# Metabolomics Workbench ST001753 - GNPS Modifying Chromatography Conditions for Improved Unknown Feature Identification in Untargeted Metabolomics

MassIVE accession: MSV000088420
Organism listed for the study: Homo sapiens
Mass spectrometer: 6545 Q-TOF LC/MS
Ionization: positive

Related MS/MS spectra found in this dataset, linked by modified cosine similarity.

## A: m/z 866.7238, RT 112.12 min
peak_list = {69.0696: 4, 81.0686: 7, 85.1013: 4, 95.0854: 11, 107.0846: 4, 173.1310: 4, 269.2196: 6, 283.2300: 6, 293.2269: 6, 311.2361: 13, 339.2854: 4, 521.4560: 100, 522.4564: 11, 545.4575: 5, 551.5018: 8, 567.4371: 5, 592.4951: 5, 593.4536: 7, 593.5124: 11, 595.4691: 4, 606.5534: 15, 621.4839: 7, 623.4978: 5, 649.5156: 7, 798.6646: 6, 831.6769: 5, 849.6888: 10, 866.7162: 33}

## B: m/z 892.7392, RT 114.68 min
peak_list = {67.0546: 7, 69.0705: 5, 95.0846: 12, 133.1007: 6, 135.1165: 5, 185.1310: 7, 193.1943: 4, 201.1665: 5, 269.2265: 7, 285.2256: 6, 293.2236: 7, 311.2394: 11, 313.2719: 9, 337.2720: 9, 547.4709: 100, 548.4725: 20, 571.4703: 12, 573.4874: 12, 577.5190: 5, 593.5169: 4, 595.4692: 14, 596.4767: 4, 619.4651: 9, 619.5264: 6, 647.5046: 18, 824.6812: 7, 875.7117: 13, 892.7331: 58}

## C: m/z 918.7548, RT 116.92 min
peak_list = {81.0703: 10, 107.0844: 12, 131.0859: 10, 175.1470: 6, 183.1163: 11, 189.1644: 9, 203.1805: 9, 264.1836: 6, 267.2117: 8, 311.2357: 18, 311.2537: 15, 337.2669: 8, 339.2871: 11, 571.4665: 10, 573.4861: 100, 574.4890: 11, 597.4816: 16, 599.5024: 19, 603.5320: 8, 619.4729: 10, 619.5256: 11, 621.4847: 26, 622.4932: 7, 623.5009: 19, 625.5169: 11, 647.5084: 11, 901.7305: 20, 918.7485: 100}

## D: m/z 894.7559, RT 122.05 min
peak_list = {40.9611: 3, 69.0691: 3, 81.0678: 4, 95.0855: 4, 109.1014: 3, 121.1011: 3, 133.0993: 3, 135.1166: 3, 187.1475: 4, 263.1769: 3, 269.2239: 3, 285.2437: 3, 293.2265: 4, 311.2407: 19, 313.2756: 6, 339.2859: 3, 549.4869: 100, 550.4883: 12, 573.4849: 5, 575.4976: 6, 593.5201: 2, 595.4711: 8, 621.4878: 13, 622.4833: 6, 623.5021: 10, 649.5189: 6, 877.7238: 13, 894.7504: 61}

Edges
B to D: +2.0167, +H2
A to D: +28.0321, +C2H4
B to C: +26.0156, +C2H2

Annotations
D: [M+NH4]+ of TG 54:7, C57H96O6 (rule-based lipid annotation).
B: Lipid: TG 54:8 (C57H94O6, [M+NH4]+).
A: Main product ions: 593.5124 C37H69O5+, 521.4560 C33H61O4+, 311.2361 C22H31O+, 95.0854 C7H11+. Level 3: TG 52:7 | C55H92O6 | [M+NH4]+.
C: Peaks explained: 623.5009 C41H67O4+, 599.5024 C39H67O4+, 573.4861 C37H65O4+, 311.2357 C22H31O+. Lipid: TG 56:9 (C59H96O6, [M+NH4]+). Sum composition; the individual chains are not resolved.
